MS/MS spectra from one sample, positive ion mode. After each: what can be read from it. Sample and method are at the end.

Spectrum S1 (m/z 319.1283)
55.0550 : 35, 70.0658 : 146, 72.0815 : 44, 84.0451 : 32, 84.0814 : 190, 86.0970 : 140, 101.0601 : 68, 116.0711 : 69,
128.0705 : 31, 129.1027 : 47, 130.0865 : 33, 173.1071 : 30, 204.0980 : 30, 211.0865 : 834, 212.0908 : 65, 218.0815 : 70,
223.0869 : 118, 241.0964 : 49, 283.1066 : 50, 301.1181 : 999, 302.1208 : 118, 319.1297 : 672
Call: C16H19N2O5+; most likely C16H18N2O5 as [M+H]+. No structure assigned. RT 0.6 min.
Fragment ions: m/z 319.1297 C16H19N2O5+ precursor | m/z 301.1181 C16H17N2O4+ loss of H2O | m/z 223.0869 C14H11N2O+ loss of C2H8O4 | m/z 218.0815 C12H12NO3+ | m/z 211.0865 C13H11N2O+ | m/z 129.1027 C6H13N2O+ | m/z 116.0711 C5H10NO2+ | m/z 101.0601 C5H9O2+ | m/z 86.0970 C5H12N+ | m/z 84.0814 C5H10N+ | m/z 72.0815 C4H10N+ | m/z 70.0658 C4H8N+
Ranked candidates for C16H18N2O5 [M+H]+: 1-(9H-pyrido[3,4-b]indol-1-yl)pentane-1,2,3,4,5-pentol, OCC(O)C(O)C(O)C(O)c1nccc2c1[nH]c1ccccc12 (in silico) (11%) | OCc1cc2c([nH]c3ccccc32)c(C(O)C(O)C(O)CO)n1 (6%) | 1-(1H-perimidin-2-yl)pentane-1,2,3,4,5-pentol, OCC(O)C(O)C(O)C(O)C1=Nc2cccc3cccc(c23)N1 (4%) | other (79%)

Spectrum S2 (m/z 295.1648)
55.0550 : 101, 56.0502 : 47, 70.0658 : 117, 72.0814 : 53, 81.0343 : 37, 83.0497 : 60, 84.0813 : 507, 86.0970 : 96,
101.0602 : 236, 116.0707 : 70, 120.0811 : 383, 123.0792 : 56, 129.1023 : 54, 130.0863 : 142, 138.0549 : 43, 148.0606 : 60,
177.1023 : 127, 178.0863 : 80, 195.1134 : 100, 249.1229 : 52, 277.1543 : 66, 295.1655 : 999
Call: C15H23N2O4+; most likely C15H22N2O4 as [M+H]+. No structure assigned. RT 0.6 min.
Fragment ions: m/z 295.1655 C15H23N2O4+ precursor | m/z 277.1543 C15H21N2O3+ loss of H2O | m/z 249.1229 C13H17N2O3+ loss of C2H6O | m/z 195.1134 C10H15N2O2+ | m/z 178.0863 C10H12NO2+ | m/z 177.1023 C10H13N2O+ | m/z 148.0606 C5H10NO4+ | m/z 138.0549 C7H8NO2+ | m/z 130.0863 C6H12NO2+ | m/z 129.1023 C6H13N2O+ | m/z 120.0811 C8H10N+ | m/z 116.0707 C5H10NO2+ | m/z 101.0602 C5H9O2+ | m/z 86.0970 C5H12N+ | m/z 84.0813 C5H10N+ | m/z 83.0497 C5H7O+ | m/z 81.0343 C5H5O+ | m/z 72.0814 C4H10N+ | m/z 70.0658 C4H8N+ | m/z 56.0502 C3H6N+ | m/z 55.0550 C4H7+
Ranked candidates for C15H22N2O4 [M+H]+: NCCCCC(NC(Cc1ccccc1)C(=O)O)C(=O)O (12%) | other (88%)

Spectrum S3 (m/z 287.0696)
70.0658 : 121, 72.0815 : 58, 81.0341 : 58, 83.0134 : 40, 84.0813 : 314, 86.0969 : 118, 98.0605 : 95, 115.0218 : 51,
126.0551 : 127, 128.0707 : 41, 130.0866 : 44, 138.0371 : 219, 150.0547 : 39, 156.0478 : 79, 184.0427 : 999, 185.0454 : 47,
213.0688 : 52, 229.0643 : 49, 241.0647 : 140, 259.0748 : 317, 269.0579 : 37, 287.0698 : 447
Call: Ion formula C11H15N2O5S+; adduct and structure open. RT 0.6 min.
Fragment ions: m/z 287.0698 C11H15N2O5S+ precursor | m/z 259.0748 C10H15N2O4S+ loss of CO | m/z 241.0647 C10H13N2O3S+ loss of CH2O2 | m/z 229.0643 C9H13N2O3S+ loss of C2H2O2 | m/z 213.0688 C9H13N2O2S+ loss of C2H2O3 | m/z 184.0427 C8H10NO2S+ | m/z 156.0478 C7H10NOS+ | m/z 138.0371 C7H8NS+ | m/z 130.0866 C6H12NO2+ | m/z 128.0707 C6H10NO2+ | m/z 126.0551 C6H8NO2+ | m/z 115.0218 C5H7OS+ | m/z 98.0605 C5H8NO+ | m/z 86.0969 C5H12N+ | m/z 84.0813 C5H10N+ | m/z 83.0134 C4H3O2+ | m/z 81.0341 C5H5O+ | m/z 72.0815 C4H10N+ | m/z 70.0658 C4H8N+

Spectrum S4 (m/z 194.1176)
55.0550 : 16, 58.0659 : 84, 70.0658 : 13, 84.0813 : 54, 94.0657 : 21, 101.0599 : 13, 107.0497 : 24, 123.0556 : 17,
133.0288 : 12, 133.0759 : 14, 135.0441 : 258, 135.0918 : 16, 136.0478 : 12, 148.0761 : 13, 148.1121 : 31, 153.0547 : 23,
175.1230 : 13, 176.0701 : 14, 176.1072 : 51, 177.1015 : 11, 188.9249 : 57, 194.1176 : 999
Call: C11H16NO2+; most likely C11H15NO2 as [M+H]+. No structure assigned. RT 0.6 min.
Fragment ions: m/z 194.1176 C11H16NO2+ precursor | m/z 176.1072 C11H14NO+ loss of H2O | m/z 148.1121 C10H14N+ loss of CH2O2 | m/z 148.0761 C9H10NO+ loss of C2H6O | m/z 135.0441 C8H7O2+ loss of C3H9N | m/z 107.0497 C7H7O+ loss of C4H9NO | m/z 101.0599 C5H9O2+ loss of C6H7N | m/z 94.0657 C6H8N+ | m/z 84.0813 C5H10N+ | m/z 70.0658 C4H8N+ | m/z 58.0659 C3H8N+ | m/z 55.0550 C4H7+

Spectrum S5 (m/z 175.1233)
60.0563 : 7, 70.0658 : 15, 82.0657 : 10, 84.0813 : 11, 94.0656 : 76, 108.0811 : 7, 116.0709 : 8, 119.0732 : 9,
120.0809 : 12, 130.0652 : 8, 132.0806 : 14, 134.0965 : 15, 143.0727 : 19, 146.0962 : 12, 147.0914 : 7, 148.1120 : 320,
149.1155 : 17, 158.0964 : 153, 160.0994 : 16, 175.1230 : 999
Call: Ion formula C11H15N2+; adduct and structure open. RT 0.6 min.
Fragment ions: m/z 175.1230 C11H15N2+ precursor | m/z 158.0964 C11H12N+ loss of NH3 | m/z 148.1120 C10H14N+ loss of HCN | m/z 134.0965 C9H12N+ loss of C2H3N | m/z 132.0806 C9H10N+ loss of C2H5N | m/z 94.0656 C6H8N+ loss of C5H7N | m/z 70.0658 C4H8N+

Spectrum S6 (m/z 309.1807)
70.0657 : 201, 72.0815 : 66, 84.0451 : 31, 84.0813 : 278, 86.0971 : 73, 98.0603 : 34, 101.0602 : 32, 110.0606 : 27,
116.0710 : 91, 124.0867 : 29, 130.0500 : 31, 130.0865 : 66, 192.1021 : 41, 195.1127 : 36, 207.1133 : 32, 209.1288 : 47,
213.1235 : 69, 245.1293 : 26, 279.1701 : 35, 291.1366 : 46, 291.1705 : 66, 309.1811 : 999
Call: Ion formula C16H25N2O4+; adduct and structure open. RT 0.6 min.
Fragment ions: m/z 309.1811 C16H25N2O4+ precursor | m/z 291.1705 C16H23N2O3+ loss of H2O | m/z 279.1701 C15H23N2O3+ loss of CH2O | m/z 245.1293 C14H17N2O2+ loss of C2H8O2 | m/z 213.1235 C10H17N2O3+ loss of C6H8O | m/z 209.1288 C11H17N2O2+ | m/z 207.1133 C11H15N2O2+ | m/z 195.1127 C10H15N2O2+ | m/z 192.1021 C11H14NO2+ | m/z 130.0865 C6H12NO2+ | m/z 130.0500 C5H8NO3+ | m/z 116.0710 C5H10NO2+ | m/z 110.0606 C6H8NO+ | m/z 101.0602 C5H9O2+ | m/z 98.0603 C5H8NO+ | m/z 86.0971 C5H12N+ | m/z 84.0813 C5H10N+ | m/z 84.0451 C4H6NO+ | m/z 72.0815 C4H10N+ | m/z 70.0657 C4H8N+

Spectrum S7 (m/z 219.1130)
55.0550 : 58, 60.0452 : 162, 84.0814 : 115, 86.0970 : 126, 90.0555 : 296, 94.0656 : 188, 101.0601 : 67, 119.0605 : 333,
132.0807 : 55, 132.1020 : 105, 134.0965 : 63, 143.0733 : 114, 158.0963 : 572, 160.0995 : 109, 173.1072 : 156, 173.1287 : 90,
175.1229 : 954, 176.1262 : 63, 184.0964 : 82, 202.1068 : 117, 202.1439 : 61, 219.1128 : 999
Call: C12H15N2O2+; most likely C12H14N2O2 as [M+H]+. No structure assigned. RT 0.6 min.
Fragment ions: m/z 219.1128 C12H15N2O2+ precursor | m/z 175.1229 C11H15N2+ loss of CO2 | m/z 173.1072 C11H13N2+ loss of CH2O2 | m/z 158.0963 C11H12N+ loss of CH3NO2 | m/z 143.0733 C10H9N+• | m/z 134.0965 C9H12N+ loss of C3H3NO2 | m/z 132.0807 C9H10N+ loss of C3H5NO2 | m/z 119.0605 C7H7N2+ | m/z 101.0601 C5H9O2+ | m/z 94.0656 C6H8N+ | m/z 90.0555 C3H8NO2+ | m/z 84.0814 C5H10N+ | m/z 60.0452 C2H6NO+ | m/z 55.0550 C4H7+

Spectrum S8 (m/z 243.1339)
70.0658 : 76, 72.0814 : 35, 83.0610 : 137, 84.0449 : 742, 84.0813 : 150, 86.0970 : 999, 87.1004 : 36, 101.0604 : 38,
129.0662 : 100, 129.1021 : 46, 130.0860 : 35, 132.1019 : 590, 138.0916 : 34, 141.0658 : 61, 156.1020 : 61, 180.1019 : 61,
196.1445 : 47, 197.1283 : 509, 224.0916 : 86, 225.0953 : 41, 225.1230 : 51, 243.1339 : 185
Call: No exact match. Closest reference: Pyroglutamylvaline, CC(C)C(NC(=O)C1CCC(=O)N1)C(=O)O ([M+H]+ 229.1183), shifted by +14.0157 (+CH2). So [M+H]+ of C11H18N2O4. Suggests one more CH2 (methylated form or homolog). The scaffold is a hypothesis. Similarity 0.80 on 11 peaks. RT 0.6 min.
Fragment ions: m/z 243.1339 C11H19N2O4+ precursor | m/z 225.1230 C11H17N2O3+ loss of H2O | m/z 197.1283 C10H17N2O2+ loss of CH2O2 | m/z 138.0916 C8H12NO+ | m/z 132.1019 C6H14NO2+ | m/z 130.0860 C6H12NO2+ | m/z 129.0662 C5H9N2O2+ | m/z 86.0970 C5H12N+ | m/z 84.0813 C5H10N+ | m/z 84.0449 C4H6NO+ | m/z 72.0814 C4H10N+ | m/z 70.0658 C4H8N+

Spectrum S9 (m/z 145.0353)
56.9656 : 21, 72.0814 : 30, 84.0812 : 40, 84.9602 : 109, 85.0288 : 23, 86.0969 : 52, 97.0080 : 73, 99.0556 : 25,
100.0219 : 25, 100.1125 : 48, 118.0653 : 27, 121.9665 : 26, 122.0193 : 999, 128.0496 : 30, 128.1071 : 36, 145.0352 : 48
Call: Unassigned. RT 0.7 min.

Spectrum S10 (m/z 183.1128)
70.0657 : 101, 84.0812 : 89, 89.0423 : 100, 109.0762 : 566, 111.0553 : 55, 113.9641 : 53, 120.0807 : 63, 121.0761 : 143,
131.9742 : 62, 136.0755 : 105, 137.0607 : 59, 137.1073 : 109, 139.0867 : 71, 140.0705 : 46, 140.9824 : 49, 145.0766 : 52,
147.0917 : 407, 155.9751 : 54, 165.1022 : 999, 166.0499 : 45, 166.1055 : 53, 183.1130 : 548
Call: Ion formula C9H15N2O2+; adduct and structure open. RT 0.7 min.
Fragment ions: m/z 183.1130 C9H15N2O2+ precursor | m/z 165.1022 C9H13N2O+ loss of H2O | m/z 147.0917 C9H11N2+ loss of 2 H2O | m/z 140.0705 C7H10NO2+ loss of C2H5N | m/z 139.0867 C7H11N2O+ loss of C2H4O | m/z 137.1073 C8H13N2+ loss of CH2O2 | m/z 137.0607 C8H9O2+ loss of CH6N2 | m/z 136.0755 C8H10NO+ loss of CH5NO | m/z 121.0761 C7H9N2+ loss of C2H6O2 | m/z 120.0807 C8H10N+ loss of CH5NO2 | m/z 111.0553 C5H7N2O+ loss of C4H8O | m/z 109.0762 C6H9N2+ loss of C3H6O2 | m/z 84.0812 C5H10N+ loss of C4H5NO2 | m/z 70.0657 C4H8N+

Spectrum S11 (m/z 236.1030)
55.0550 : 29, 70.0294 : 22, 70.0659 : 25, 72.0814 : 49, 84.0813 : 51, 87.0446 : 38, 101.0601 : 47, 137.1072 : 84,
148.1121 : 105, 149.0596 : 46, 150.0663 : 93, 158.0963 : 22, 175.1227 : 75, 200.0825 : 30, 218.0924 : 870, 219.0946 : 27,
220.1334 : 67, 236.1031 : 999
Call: C11H14N3O3+; most likely C11H13N3O3 as [M+H]+. No structure assigned. RT 0.8 min.
Fragment ions: m/z 236.1031 C11H14N3O3+ precursor | m/z 218.0924 C11H12N3O2+ loss of H2O | m/z 150.0663 C7H8N3O+ loss of C4H6O2 | m/z 149.0596 C9H9O2+ loss of C2H5N3O | m/z 148.1121 C10H14N+ loss of CN2O3 | m/z 137.1072 C8H13N2+ loss of C3HNO3 | m/z 101.0601 C5H9O2+ | m/z 87.0446 C4H7O2+ | m/z 84.0813 C5H10N+ | m/z 72.0814 C4H10N+
Ranked candidates for C11H13N3O3 [M+H]+: 4-[(2-oxo-1,3-dihydrobenzimidazol-5-yl)amino]butanoic acid, O=C(O)CCCNc1ccc2[nH]c(=O)[nH]c2c1 (37%) | other (63%)

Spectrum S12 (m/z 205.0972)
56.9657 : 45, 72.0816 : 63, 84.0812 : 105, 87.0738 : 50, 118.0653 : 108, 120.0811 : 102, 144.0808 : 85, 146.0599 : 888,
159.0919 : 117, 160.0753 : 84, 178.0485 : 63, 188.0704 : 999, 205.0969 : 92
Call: Putatively Tryptophan (C11H12N2O2, [M+H]+): NC(Cc1c[nH]c2ccccc12)C(=O)O The spectrum does not separate it from O=C(O)CNCc1c[nH]c2ccccc12. Class: Organoheterocyclic compounds > Indoles and derivatives. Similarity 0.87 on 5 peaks. RT 0.8 min.
Fragment ions: m/z 205.0969 C11H13N2O2+ precursor | m/z 188.0704 C11H10NO2+ loss of NH3 | m/z 160.0753 C10H10NO+ loss of CH3NO | m/z 159.0919 C10H11N2+ loss of CH2O2 | m/z 146.0599 C9H8NO+ loss of C2H5NO | m/z 144.0808 C10H10N+ loss of CH3NO2 | m/z 118.0653 C8H8N+ loss of C3H5NO2

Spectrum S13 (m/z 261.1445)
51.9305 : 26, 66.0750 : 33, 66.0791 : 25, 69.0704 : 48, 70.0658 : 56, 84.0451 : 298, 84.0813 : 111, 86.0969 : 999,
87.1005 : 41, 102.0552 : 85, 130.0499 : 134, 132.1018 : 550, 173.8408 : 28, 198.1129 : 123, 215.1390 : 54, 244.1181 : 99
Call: Putatively gamma-Glutamylleucine (C11H20N2O5, [M+H]+): CC(C)CC(NC(=O)CCC(N)C(=O)O)C(=O)O A positional isomer or stereoisomer could give the same spectrum. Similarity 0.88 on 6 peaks. RT 0.8 min.
Fragment ions: m/z 244.1181 C11H18NO5+ loss of NH3 | m/z 198.1129 C10H16NO3+ loss of CH5NO2 | m/z 132.1018 C6H14NO2+ | m/z 130.0499 C5H8NO3+ | m/z 102.0552 C4H8NO2+ | m/z 86.0969 C5H12N+ | m/z 84.0451 C4H6NO+

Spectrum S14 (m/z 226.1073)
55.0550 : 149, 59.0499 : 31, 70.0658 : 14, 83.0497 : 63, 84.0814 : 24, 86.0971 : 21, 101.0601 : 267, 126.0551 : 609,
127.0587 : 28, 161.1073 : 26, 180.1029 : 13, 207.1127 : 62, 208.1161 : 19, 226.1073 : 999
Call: C11H16NO4+; most likely C11H15NO4 as [M+H]+. No structure assigned. RT 0.9 min.
Fragment ions: m/z 226.1073 C11H16NO4+ precursor | m/z 126.0551 C6H8NO2+ | m/z 101.0601 C5H9O2+ | m/z 84.0814 C5H10N+ | m/z 83.0497 C5H7O+ | m/z 59.0499 C3H7O+ | m/z 55.0550 C4H7+
Ranked candidates for C11H15NO4 [M+H]+: 5-(3-hydroxy-2-methyl-4-oxo-1-pyridinyl)pentanoic acid, Cc1c(O)c(=O)ccn1CCCCC(=O)O (17%) | Cc1cc(O)cc(=O)n1CCCCC(=O)O (in silico) (6%) | other (77%)

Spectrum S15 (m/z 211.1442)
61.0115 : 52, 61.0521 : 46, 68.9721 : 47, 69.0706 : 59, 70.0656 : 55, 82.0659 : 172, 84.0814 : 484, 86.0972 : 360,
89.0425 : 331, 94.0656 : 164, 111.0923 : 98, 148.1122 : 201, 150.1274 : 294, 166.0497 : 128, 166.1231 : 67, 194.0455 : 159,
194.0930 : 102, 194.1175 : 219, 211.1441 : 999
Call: Ion formula C11H19N2O2+; adduct and structure open. RT 0.9 min.
Fragment ions: m/z 211.1441 C11H19N2O2+ precursor | m/z 194.1175 C11H16NO2+ loss of NH3 | m/z 166.1231 C10H16NO+ loss of CH3NO | m/z 150.1274 C10H16N+ loss of CH3NO2 | m/z 148.1122 C10H14N+ loss of CH5NO2 | m/z 111.0923 C6H11N2+ | m/z 94.0656 C6H8N+ | m/z 86.0972 C5H12N+ | m/z 84.0814 C5H10N+ | m/z 82.0659 C5H8N+ | m/z 70.0656 C4H8N+ | m/z 69.0706 C5H9+

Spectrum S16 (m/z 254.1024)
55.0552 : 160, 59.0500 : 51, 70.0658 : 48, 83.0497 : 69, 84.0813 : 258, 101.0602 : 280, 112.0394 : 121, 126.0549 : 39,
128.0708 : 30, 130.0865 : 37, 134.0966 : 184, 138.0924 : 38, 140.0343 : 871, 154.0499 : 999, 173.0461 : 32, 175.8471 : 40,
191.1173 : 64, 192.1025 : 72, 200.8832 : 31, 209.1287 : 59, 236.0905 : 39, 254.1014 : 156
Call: Ion formula C12H16NO5+; adduct and structure open. RT 0.9 min.
Fragment ions: m/z 254.1014 C12H16NO5+ precursor | m/z 192.1025 C11H14NO2+ loss of CH2O3 | m/z 154.0499 C7H8NO3+ | m/z 140.0343 C6H6NO3+ | m/z 134.0966 C9H12N+ | m/z 112.0394 C5H6NO2+ | m/z 101.0602 C5H9O2+ | m/z 84.0813 C5H10N+ | m/z 83.0497 C5H7O+ | m/z 70.0658 C4H8N+ | m/z 59.0500 C3H7O+ | m/z 55.0552 C4H7+

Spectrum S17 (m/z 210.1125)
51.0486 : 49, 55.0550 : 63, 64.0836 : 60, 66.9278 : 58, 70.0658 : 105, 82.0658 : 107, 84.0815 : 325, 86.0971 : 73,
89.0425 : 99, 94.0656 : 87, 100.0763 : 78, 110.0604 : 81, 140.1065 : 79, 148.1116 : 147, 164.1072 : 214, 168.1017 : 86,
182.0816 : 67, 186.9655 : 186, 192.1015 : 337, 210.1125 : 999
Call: Ion formula C11H16NO3+; adduct and structure open. RT 0.9 min.
Fragment ions: m/z 210.1125 C11H16NO3+ precursor | m/z 192.1015 C11H14NO2+ loss of H2O | m/z 182.0816 C9H12NO3+ loss of C2H4 | m/z 168.1017 C9H14NO2+ loss of C2H2O | m/z 164.1072 C10H14NO+ loss of CH2O2 | m/z 148.1116 C10H14N+ loss of CH2O3 | m/z 140.1065 C8H14NO+ loss of C3H2O2 | m/z 110.0604 C6H8NO+ | m/z 100.0763 C5H10NO+ | m/z 94.0656 C6H8N+ | m/z 86.0971 C5H12N+ | m/z 84.0815 C5H10N+ | m/z 82.0658 C5H8N+ | m/z 70.0658 C4H8N+ | m/z 55.0550 C4H7+

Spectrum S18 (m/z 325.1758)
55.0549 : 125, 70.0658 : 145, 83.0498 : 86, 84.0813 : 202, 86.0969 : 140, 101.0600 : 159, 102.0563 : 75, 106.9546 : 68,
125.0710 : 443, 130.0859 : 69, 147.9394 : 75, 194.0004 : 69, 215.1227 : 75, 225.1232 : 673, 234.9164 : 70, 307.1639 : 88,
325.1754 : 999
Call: Best formula C16H24N2O5 as [M+H]+; not identified further. RT 1.1 min.
Fragment ions: m/z 325.1754 C16H25N2O5+ precursor | m/z 225.1232 C11H17N2O3+ | m/z 130.0859 C6H12NO2+ | m/z 125.0710 C6H9N2O+ | m/z 101.0600 C5H9O2+ | m/z 86.0969 C5H12N+ | m/z 84.0813 C5H10N+ | m/z 83.0498 C5H7O+ | m/z 70.0658 C4H8N+ | m/z 55.0549 C4H7+

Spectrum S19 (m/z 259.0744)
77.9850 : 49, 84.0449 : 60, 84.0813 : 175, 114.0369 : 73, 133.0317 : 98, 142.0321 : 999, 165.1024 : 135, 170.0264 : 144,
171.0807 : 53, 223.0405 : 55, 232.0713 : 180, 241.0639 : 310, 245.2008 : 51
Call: Ion formula C10H15N2O4S+; adduct and structure open. Likely class: Carboxylic acids and derivatives. RT 1.2 min.
Fragment ions: m/z 241.0639 C10H13N2O3S+ loss of H2O | m/z 170.0264 C7H8NO2S+ loss of C3H7NO2 | m/z 165.1024 C9H13N2O+ loss of CH2O3S | m/z 142.0321 C6H8NOS+ | m/z 133.0317 C5H9O2S+ | m/z 114.0369 C5H8NS+ | m/z 84.0813 C5H10N+ | m/z 84.0449 C4H6NO+

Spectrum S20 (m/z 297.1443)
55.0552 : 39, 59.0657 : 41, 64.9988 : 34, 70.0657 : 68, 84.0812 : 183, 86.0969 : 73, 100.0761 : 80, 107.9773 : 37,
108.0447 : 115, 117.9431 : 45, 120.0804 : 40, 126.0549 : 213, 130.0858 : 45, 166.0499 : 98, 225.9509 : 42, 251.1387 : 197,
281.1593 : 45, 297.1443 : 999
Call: Ion formula C14H21N2O5+; adduct and structure open. RT 1.2 min.
Fragment ions: m/z 297.1443 C14H21N2O5+ precursor | m/z 251.1387 C13H19N2O3+ loss of CH2O2 | m/z 166.0499 C8H8NO3+ | m/z 130.0858 C6H12NO2+ | m/z 126.0549 C6H8NO2+ | m/z 120.0804 C8H10N+ | m/z 108.0447 C6H6NO+ | m/z 100.0761 C5H10NO+ | m/z 86.0969 C5H12N+ | m/z 84.0812 C5H10N+ | m/z 70.0657 C4H8N+ | m/z 55.0552 C4H7+

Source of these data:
Organism or sample type: Rattus norvegicus
Instrument: Q Exactive
Preparation in this study: Feces extracted in 50% methanol with bead homogenization, lyophilized, resuspended in 50% MeOH with sulfadimethoxine. Plasma extracted in 80% methanol. Vanquish UHPLC, Kinetex C18 column, Q Exactive, positive mode.
Study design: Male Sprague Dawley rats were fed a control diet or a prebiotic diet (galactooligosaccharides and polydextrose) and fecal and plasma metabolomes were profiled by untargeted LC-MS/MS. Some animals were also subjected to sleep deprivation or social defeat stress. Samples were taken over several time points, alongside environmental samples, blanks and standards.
Time: time point 1
Extract: methanol-water methanol-water (1:1)
Latitude and longitude as deposited: 42.06 N, 87.67 W
Treatment: control diet
Material: feces
Strain: Sprague Dawley
Method: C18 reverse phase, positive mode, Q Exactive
Project: ONR Primary - Stool and Plasma
